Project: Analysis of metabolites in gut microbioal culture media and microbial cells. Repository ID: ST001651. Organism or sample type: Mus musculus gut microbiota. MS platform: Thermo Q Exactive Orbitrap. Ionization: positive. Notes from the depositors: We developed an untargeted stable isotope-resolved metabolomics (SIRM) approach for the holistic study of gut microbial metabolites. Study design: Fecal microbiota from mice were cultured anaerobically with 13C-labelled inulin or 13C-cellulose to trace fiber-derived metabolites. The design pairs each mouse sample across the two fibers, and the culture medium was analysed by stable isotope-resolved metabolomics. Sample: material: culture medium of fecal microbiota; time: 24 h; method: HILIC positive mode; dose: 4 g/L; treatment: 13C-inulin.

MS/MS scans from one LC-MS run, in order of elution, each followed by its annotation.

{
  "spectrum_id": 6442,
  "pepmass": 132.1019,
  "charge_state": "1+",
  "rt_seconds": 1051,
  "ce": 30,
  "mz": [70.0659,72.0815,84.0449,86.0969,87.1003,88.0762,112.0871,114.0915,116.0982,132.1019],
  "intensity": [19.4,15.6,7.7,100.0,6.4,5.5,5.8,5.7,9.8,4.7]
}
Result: Ion formula C6H14NO2+; adduct and structure open. Class: Carboxylic acids and derivatives. Possibly formed in the source. (p = 1.00).
Peak assignments: 132.1019 = C6H14NO2+ (precursor) | 114.0915 = C6H12NO+ (loss of H2O) | 88.0762 = C4H10NO+ (loss of C2H4O) | 86.0969 = C5H12N+ (loss of CH2O2) | 84.0449 = C4H6NO+ (loss of C2H8O) | 72.0815 = C4H10N+ (loss of C2H4O2) | 70.0659 = C4H8N+ (loss of C2H6O2)

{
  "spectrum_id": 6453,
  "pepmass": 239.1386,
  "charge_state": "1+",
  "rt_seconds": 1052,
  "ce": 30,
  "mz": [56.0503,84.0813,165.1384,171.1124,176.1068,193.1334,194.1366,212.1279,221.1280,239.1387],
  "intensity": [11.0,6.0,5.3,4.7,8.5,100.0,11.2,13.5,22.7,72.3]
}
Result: Ion formula C12H19N2O3+; adduct and structure open. (p = 0.98).
Peak assignments: 239.1387 = C12H19N2O3+ (precursor) | 221.1280 = C12H17N2O2+ (loss of H2O) | 212.1279 = C11H18NO3+ (loss of HCN) | 193.1334 = C11H17N2O+ (loss of CH2O2) | 176.1068 = C11H14NO+ (loss of CH5NO2) | 171.1124 = C8H15N2O2+ (loss of C4H4O) | 165.1384 = C10H17N2+ (loss of C2H2O3) | 84.0813 = C5H10N+ | 56.0503 = C3H6N+

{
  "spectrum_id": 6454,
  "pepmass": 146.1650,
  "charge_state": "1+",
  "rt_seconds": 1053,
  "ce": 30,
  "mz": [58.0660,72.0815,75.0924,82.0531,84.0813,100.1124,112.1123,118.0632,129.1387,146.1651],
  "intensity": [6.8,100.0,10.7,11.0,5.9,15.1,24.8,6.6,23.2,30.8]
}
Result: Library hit: spermidine; C7H19N3; [M+H]+; NCCCCNCCCN.
Peak assignments: 146.1651 = C7H20N3+ (precursor) | 129.1387 = C7H17N2+ (loss of NH3) | 75.0924 = C3H11N2+ (loss of C4H9N) | 72.0815 = C4H10N+ (piece *CCCCN) | 58.0660 = C3H8N+ (loss of C4H12N2)

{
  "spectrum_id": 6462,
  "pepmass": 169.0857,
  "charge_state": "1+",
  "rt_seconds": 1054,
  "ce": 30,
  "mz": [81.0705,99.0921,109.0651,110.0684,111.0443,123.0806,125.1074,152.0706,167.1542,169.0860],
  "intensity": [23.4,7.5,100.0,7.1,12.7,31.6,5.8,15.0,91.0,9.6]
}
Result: Likely formula C9H12O3 ([M+H]+, ion C9H13O3+). (p = 0.90).
Peak assignments: 169.0860 = C9H13O3+ (precursor) | 123.0806 = C8H11O+ (loss of CH2O2) | 111.0443 = C6H7O2+ (loss of C3H6O) | 109.0651 = C7H9O+ (loss of C2H4O2) | 81.0705 = C6H9+ (loss of C3H4O3)

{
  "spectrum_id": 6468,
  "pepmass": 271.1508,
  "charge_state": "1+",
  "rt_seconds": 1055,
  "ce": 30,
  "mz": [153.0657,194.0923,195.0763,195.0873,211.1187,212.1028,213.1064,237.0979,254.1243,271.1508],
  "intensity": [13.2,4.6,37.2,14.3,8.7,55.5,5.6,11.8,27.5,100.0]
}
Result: Likely formula C10H18N6O3 ([M+H]+, ion C10H19N6O3+). Class: Carboxylic acids and derivatives. (p = 0.96).
Candidates for C10H18N6O3 [M+H]+, with the chance of each: 0.13 N=C(N)NCCCC1NC(=O)C(CC(N)=O)NC1=O (in silico) | 0.87 none of these
Peak assignments: 271.1508 = C10H19N6O3+ (precursor) | 254.1243 = C10H16N5O3+ (loss of NH3) | 212.1028 = C9H14N3O3+ (loss of CH5N3) | 211.1187 = C9H15N4O2+ (loss of CH4N2O) | 195.0873 = C8H11N4O2+ (loss of C2H8N2O) | 194.0923 = C9H12N3O2+ (loss of CH7N3O) | 153.0657 = C7H9N2O2+

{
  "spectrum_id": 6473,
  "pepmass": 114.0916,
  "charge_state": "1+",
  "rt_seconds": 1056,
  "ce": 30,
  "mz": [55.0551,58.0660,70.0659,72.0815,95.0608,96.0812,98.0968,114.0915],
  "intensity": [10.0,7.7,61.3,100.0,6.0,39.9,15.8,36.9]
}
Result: Ion formula C6H12NO+; adduct and structure open. (p = 1.00).
Peak assignments: 114.0915 = C6H12NO+ (precursor) | 96.0812 = C6H10N+ (loss of H2O) | 72.0815 = C4H10N+ (loss of C2H2O) | 70.0659 = C4H8N+ (loss of C2H4O) | 58.0660 = C3H8N+ (loss of C3H4O) | 55.0551 = C4H7+ (loss of C2H5NO)

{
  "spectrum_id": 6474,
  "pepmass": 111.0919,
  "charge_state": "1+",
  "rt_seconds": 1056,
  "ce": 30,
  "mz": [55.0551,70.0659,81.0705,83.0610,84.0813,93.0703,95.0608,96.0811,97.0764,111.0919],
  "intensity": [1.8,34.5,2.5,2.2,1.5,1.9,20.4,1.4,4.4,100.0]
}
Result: Ion formula C6H11N2+; adduct and structure open. (p = 1.00).
Peak assignments: 111.0919 = C6H11N2+ (precursor) | 97.0764 = C5H9N2+ (loss of CH2) | 95.0608 = C5H7N2+ (loss of CH4) | 84.0813 = C5H10N+ (loss of HCN) | 83.0610 = C4H7N2+ (loss of C2H4) | 70.0659 = C4H8N+ (loss of C2H3N) | 55.0551 = C4H7+ (loss of C2H4N2)

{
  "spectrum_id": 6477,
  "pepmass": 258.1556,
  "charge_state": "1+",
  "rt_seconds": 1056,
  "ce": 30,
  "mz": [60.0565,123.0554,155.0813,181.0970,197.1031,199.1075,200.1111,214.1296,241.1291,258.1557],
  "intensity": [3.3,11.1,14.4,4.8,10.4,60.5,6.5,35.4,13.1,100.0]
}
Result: Likely formula C10H19N5O3 ([M+H]+, ion C10H20N5O3+). (p = 0.95).
Candidates for C10H19N5O3 [M+H]+, with the chance of each: 0.14 CC(O)C1NC(=O)C(CCCNC(=N)N)NC1=O (in silico) | 0.86 none of these
Peak assignments: 258.1557 = C10H20N5O3+ (precursor) | 241.1291 = C10H17N4O3+ (loss of NH3) | 214.1296 = C8H16N5O2+ (loss of C2H4O) | 199.1075 = C9H15N2O3+ (loss of CH5N3) | 197.1031 = C8H13N4O2+ (loss of C2H7NO) | 181.0970 = C9H13N2O2+ (loss of CH7N3O) | 155.0813 = C7H11N2O2+ | 123.0554 = C6H7N2O+

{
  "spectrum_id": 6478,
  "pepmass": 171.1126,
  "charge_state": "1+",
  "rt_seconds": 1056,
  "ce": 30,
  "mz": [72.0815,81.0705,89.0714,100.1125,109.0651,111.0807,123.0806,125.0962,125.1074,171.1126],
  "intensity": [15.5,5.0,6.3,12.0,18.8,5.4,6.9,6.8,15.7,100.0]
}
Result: Ion formula C8H15N2O2+; adduct and structure open. (p = 0.99).
Peak assignments: 171.1126 = C8H15N2O2+ (precursor) | 125.1074 = C7H13N2+ (loss of CH2O2) | 111.0807 = C7H11O+ (loss of CH4N2O) | 109.0651 = C7H9O+ (loss of CH6N2O) | 100.1125 = C6H14N+ (loss of C2HNO2) | 89.0714 = C3H9N2O+ (loss of C5H6O) | 81.0705 = C6H9+ (loss of C2H6N2O2) | 72.0815 = C4H10N+ (loss of C4H5NO2)

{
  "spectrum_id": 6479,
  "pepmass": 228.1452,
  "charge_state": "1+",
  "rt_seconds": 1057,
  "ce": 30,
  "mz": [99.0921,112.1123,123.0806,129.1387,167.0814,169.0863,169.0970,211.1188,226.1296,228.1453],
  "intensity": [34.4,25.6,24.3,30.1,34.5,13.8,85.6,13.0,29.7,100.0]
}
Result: Likely formula C9H17N5O2 ([M+H]+, ion C9H18N5O2+). (p = 0.77).
Peak assignments: 228.1453 = C9H18N5O2+ (precursor) | 211.1188 = C9H15N4O2+ (loss of NH3) | 169.0970 = C8H13N2O2+ (loss of CH5N3) | 167.0814 = C8H11N2O2+ (loss of CH7N3) | 129.1387 = C7H17N2+ (loss of C2HN3O2) | 112.1123 = C7H14N+ | 99.0921 = C5H11N2+

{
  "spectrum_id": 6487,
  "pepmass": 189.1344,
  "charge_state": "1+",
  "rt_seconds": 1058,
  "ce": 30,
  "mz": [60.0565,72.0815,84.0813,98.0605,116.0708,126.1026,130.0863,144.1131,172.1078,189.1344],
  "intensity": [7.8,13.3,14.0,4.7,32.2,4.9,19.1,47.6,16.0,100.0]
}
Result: Likely formula C7H16N4O2 ([M+H]+, ion C7H17N4O2+). Class: Carboxylic acids and derivatives. (p = 0.95).
Candidates for C7H16N4O2 [M+H]+, with the chance of each: 0.18 Homoarginine, N=C(N)NCCCCC(N)C(=O)O | 0.05 3-methyl arginine, CC(CCN=C(N)N)C(N)C(=O)O | 0.04 5-(diaminomethylideneamino)-2-(methylamino)pentanoic acid, CNC(CCCN=C(N)N)C(=O)O | 0.73 none of these
Peak assignments: 189.1344 = C7H17N4O2+ (precursor) | 172.1078 = C7H14N3O2+ (loss of NH3) | 144.1131 = C6H14N3O+ (loss of CH3NO) | 130.0863 = C6H12NO2+ (loss of CH5N3) | 126.1026 = C6H12N3+ (loss of CH5NO2) | 116.0708 = C5H10NO2+ (loss of C2H7N3) | 98.0605 = C5H8NO+ (loss of C2H9N3O) | 84.0813 = C5H10N+ | 72.0815 = C4H10N+

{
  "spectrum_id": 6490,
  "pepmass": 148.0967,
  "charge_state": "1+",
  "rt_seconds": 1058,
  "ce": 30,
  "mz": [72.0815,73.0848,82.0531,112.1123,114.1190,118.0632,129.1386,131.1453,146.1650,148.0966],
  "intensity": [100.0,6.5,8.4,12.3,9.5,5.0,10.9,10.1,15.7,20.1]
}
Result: Ion formula C6H14NO3+; adduct and structure open. Class: Carboxylic acids and derivatives. (p = 0.99).
Peak assignments: 148.0966 = C6H14NO3+ (precursor) | 72.0815 = C4H10N+ (loss of C2H4O3)

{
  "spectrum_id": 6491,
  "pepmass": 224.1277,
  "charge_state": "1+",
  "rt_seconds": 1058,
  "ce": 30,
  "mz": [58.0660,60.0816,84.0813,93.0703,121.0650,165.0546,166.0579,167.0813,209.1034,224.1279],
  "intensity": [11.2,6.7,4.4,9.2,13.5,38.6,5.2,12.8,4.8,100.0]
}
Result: Ion formula C12H18NO3+; adduct and structure open. (p = 0.99).
Peak assignments: 224.1279 = C12H18NO3+ (precursor) | 165.0546 = C9H9O3+ (loss of C3H9N) | 121.0650 = C8H9O+ | 93.0703 = C7H9+ | 84.0813 = C5H10N+ | 60.0816 = C3H10N+ | 58.0660 = C3H8N+

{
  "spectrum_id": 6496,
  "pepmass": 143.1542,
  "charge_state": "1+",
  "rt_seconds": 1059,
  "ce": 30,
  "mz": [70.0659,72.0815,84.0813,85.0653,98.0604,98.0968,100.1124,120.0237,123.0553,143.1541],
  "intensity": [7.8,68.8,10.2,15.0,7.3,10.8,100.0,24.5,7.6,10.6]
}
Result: Ion formula C8H19N2+; adduct and structure open. (p = 0.99).
Peak assignments: 143.1541 = C8H19N2+ (precursor) | 100.1124 = C6H14N+ (loss of C2H5N) | 98.0968 = C6H12N+ (loss of C2H7N) | 84.0813 = C5H10N+ (loss of C3H9N) | 72.0815 = C4H10N+ (loss of C4H9N) | 70.0659 = C4H8N+ (loss of C4H11N)

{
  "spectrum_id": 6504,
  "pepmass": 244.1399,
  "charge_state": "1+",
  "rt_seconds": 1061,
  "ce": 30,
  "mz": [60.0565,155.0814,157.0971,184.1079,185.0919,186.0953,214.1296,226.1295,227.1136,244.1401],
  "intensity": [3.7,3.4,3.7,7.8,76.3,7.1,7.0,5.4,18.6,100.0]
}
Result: Likely formula C9H17N5O3 ([M+H]+, ion C9H18N5O3+). Class: Carboxylic acids and derivatives. (p = 1.00).
Candidates for C9H17N5O3 [M+H]+, with the chance of each: 0.11 N=C(N)NCCCC1NC(=O)C(CO)NC1=O (in silico) | 0.89 none of these
Peak assignments: 244.1401 = C9H18N5O3+ (precursor) | 227.1136 = C9H15N4O3+ (loss of NH3) | 226.1295 = C9H16N5O2+ (loss of H2O) | 214.1296 = C8H16N5O2+ (loss of CH2O) | 185.0919 = C8H13N2O3+ (loss of CH5N3) | 184.1079 = C8H14N3O2+ (loss of CH4N2O) | 157.0971 = C7H13N2O2+ (loss of C2H5N3O) | 155.0814 = C7H11N2O2+ (loss of C2H7N3O)

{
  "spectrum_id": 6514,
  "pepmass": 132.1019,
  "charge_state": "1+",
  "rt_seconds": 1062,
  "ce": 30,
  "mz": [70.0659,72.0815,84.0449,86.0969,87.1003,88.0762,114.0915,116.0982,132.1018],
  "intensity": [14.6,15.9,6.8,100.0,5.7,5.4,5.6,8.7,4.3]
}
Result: Ion formula C6H14NO2+; adduct and structure open. Possibly formed in the source. (p = 1.00).
Peak assignments: 132.1018 = C6H14NO2+ (precursor) | 114.0915 = C6H12NO+ (loss of H2O) | 88.0762 = C4H10NO+ (loss of C2H4O) | 86.0969 = C5H12N+ (loss of CH2O2) | 84.0449 = C4H6NO+ (loss of C2H8O) | 72.0815 = C4H10N+ (loss of C2H4O2) | 70.0659 = C4H8N+ (loss of C2H6O2)

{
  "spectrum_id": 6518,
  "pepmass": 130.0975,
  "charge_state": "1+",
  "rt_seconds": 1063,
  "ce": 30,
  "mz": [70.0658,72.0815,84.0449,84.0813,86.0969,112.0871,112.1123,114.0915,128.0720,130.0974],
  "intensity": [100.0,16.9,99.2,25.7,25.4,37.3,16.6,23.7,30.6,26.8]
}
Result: Ion formula C5H12N3O+; adduct and structure open. Possibly formed in the source. (p = 0.96).
Peak assignments: 130.0974 = C5H12N3O+ (precursor) | 112.0871 = C5H10N3+ (loss of H2O) | 84.0449 = C4H6NO+ (loss of CH6N2) | 72.0815 = C4H10N+ (loss of CH2N2O) | 70.0658 = C4H8N+ (loss of CH4N2O)

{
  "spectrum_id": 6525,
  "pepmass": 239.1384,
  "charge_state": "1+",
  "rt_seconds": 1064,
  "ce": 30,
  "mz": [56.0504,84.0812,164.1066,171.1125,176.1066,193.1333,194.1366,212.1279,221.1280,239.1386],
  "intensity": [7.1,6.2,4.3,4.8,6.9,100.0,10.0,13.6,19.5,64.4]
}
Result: Ion formula C12H19N2O3+; adduct and structure open. (p = 0.98).
Peak assignments: 239.1386 = C12H19N2O3+ (precursor) | 221.1280 = C12H17N2O2+ (loss of H2O) | 212.1279 = C11H18NO3+ (loss of HCN) | 193.1333 = C11H17N2O+ (loss of CH2O2) | 176.1066 = C11H14NO+ (loss of CH5NO2) | 171.1125 = C8H15N2O2+ (loss of C4H4O) | 164.1066 = C10H14NO+ (loss of C2H5NO2) | 84.0812 = C5H10N+ | 56.0504 = C3H6N+

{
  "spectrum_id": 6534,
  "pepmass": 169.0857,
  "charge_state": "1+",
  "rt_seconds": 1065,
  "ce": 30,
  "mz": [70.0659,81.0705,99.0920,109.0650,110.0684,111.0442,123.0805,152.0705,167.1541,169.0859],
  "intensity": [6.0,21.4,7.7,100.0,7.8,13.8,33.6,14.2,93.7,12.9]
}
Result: Likely formula C9H12O3 ([M+H]+, ion C9H13O3+). (p = 0.90).
Peak assignments: 169.0859 = C9H13O3+ (precursor) | 123.0805 = C8H11O+ (loss of CH2O2) | 111.0442 = C6H7O2+ (loss of C3H6O) | 109.0650 = C7H9O+ (loss of C2H4O2) | 81.0705 = C6H9+ (loss of C3H4O3)

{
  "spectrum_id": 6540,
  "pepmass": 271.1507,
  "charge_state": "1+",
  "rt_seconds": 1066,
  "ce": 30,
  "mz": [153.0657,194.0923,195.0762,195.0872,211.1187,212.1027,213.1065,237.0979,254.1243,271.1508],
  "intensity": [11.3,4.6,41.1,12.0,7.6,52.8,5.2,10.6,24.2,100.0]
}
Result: Likely formula C10H18N6O3 ([M+H]+, ion C10H19N6O3+). Class: Carboxylic acids and derivatives. (p = 0.96).
Candidates for C10H18N6O3 [M+H]+, with the chance of each: 0.13 N=C(N)NCCCC1NC(=O)C(CC(N)=O)NC1=O (in silico) | 0.87 none of these
Peak assignments: 271.1508 = C10H19N6O3+ (precursor) | 254.1243 = C10H16N5O3+ (loss of NH3) | 212.1027 = C9H14N3O3+ (loss of CH5N3) | 211.1187 = C9H15N4O2+ (loss of CH4N2O) | 195.0872 = C8H11N4O2+ (loss of C2H8N2O) | 194.0923 = C9H12N3O2+ (loss of CH7N3O) | 153.0657 = C7H9N2O2+
